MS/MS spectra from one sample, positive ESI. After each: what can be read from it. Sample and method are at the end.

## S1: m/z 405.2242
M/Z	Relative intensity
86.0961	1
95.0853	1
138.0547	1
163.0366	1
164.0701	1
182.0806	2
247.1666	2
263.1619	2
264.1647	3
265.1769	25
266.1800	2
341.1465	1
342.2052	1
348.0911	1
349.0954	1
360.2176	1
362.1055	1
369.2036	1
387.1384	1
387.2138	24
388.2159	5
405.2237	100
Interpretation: Likely formula C21H34O6 ([M+Na]+, ion C21H34NaO6+). Likely class: Prenol lipids. Confidence 0.95. tR 223 s.
Chance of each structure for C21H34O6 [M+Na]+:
- BCA 6, CC(CCC(O)C(C)(C)O)C1=CCC(C)(O)C1CC1=C(O)C(O)CCC1=O 6%
- Bicycloalternarene B, CC(=CCCC(C)(O)C1CC2=C(CCC(O)C2=O)O1)CCC(O)C(C)(C)O 4%
- Bicycloalternarene A, CC(C)=CCCC(C)(O)C(O)CCC(C)(O)C1CC2=C(CCC(O)C2=O)O1 4%
- not listed 86%
Fragment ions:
- 405.2237: precursor
- 387.2138: C21H32NaO5+ (loss of H2O)
- 265.1769: C14H26NaO3+ (loss of C7H8O3)
- 263.1619: C14H24NaO3+ (loss of C7H10O3)
- 247.1666: C14H24NaO2+ (loss of C7H10O4)
- 163.0366: C7H8NaO3+

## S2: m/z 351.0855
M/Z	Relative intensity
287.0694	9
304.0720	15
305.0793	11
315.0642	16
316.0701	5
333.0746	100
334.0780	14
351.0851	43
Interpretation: Likely formula C20H14O6 ([M+H]+, ion C20H15O6+). Confidence 0.88. tR 223 s.
Chance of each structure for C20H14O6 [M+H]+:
- 4,7,8,9,10-pentahydroxy-8,9-dihydro-7H-perylen-3-one, O=C1C=Cc2c3ccc(O)c4c3c(c3ccc(O)c1c23)C(O)C(O)C4O 23%
- Stemphyltoxin II, O=C1CCC2(O)c3c(ccc(O)c31)-c1ccc(O)c3c1C2C1OC1C3=O 20%
- Alteichin, O=C1CC(O)C2c3c(ccc(O)c31)-c1ccc(O)c3c1C2(O)C=CC3=O 16%
- not listed 41%
Fragment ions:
- 351.0851: precursor
- 333.0746: C20H13O5+ (loss of H2O)
- 315.0642: C20H11O4+ (loss of 2 H2O)
- 305.0793: C19H13O4+ (loss of CH2O2)
- 304.0720: C19H12O4+•
- 287.0694: C19H11O3+ (loss of CH2O2 + H2O)

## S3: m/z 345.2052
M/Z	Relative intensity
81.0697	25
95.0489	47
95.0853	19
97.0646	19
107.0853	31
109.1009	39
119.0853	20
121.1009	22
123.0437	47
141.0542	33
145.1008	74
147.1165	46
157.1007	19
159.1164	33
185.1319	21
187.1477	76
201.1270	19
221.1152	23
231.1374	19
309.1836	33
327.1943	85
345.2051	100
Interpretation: The ion is C21H29O4+. Confidence 1.00. tR 223 s.
Fragment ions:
- 345.2051: precursor
- 327.1943: C21H27O3+ (loss of H2O)
- 309.1836: C21H25O2+ (loss of 2 H2O)
- 231.1374: C15H19O2+ (loss of C6H10O2)
- 201.1270: C14H17O+ (loss of C7H12O3)
- 187.1477: C14H19+ (loss of C7H10O4)
- 185.1319: C14H17+ (loss of C7H12O4)
- 159.1164: C12H15+ (loss of C9H14O4)
- 157.1007: C12H13+ (loss of C9H16O4)
- 147.1165: C11H15+ (loss of C10H14O4)
- 145.1008: C11H13+
- 141.0542: C7H9O3+
- 123.0437: C7H7O2+
- 119.0853: C9H11+
- 109.1009: C8H13+
- 107.0853: C8H11+
- 97.0646: C6H9O+
- 95.0853: C7H11+
- 95.0489: C6H7O+
- 81.0697: C6H9+

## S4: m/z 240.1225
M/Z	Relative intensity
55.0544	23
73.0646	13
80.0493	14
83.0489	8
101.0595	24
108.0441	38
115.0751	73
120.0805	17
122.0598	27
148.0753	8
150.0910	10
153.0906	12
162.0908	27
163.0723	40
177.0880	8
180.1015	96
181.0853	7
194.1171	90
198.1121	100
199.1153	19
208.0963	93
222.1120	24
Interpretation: Likely formula C12H17NO4 ([M+H]+, ion C12H18NO4+). Confidence 0.96. tR 224 s.
Fragment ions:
- 222.1120: C12H16NO3+ (loss of H2O)
- 208.0963: C11H14NO3+ (loss of CH4O)
- 198.1121: C10H16NO3+ (loss of C2H2O)
- 194.1171: C11H16NO2+ (loss of CH2O2)
- 181.0853: C10H13O3+ (loss of C2H5NO)
- 180.1015: C10H14NO2+ (loss of C2H4O2)
- 162.0908: C10H12NO+ (loss of C2H6O3)
- 153.0906: C9H13O2+ (loss of C3H5NO2)
- 150.0910: C9H12NO+ (loss of C3H6O3)
- 148.0753: C9H10NO+ (loss of C3H8O3)
- 122.0598: C7H8NO+ (loss of C5H10O3)
- 120.0805: C8H10N+ (loss of C4H8O4)
- 115.0751: C6H11O2+ (loss of C6H7NO2)
- 108.0441: C6H6NO+ (loss of C6H12O3)
- 101.0595: C5H9O2+ (loss of C7H9NO2)
- 83.0489: C5H7O+ (loss of C7H11NO3)
- 80.0493: C5H6N+ (loss of C7H12O4)
- 73.0646: C4H9O+ (loss of C8H9NO3)
- 55.0544: C4H7+ (loss of C8H11NO4)

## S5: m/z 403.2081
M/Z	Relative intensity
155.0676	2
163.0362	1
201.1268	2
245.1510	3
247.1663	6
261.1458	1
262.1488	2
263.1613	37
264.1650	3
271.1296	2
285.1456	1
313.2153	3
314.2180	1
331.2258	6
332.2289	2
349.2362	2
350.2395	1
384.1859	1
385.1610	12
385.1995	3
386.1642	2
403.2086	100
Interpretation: Likely formula C21H32O6 ([M+Na]+, ion C21H32NaO6+). Confidence 0.92. tR 224 s.
Fragment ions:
- 403.2086: precursor
- 285.1456: C16H22NaO3+ (loss of C5H10O3)
- 271.1296: C15H20NaO3+ (loss of C6H12O3)
- 263.1613: C14H24NaO3+ (loss of C7H8O3)
- 247.1663: C14H24NaO2+ (loss of C7H8O4)
- 245.1510: C14H22NaO2+ (loss of C7H10O4)
- 201.1268: C14H17O+
- 155.0676: C6H12NaO3+

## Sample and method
Source: Alternaria
Instrument: Q Exactive
Study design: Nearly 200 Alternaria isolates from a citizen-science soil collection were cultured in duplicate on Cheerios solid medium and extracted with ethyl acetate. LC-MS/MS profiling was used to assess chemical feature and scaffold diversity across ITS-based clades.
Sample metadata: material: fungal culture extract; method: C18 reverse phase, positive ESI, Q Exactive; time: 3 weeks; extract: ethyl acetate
Study: Chemical and Genetic Fungal Diversity
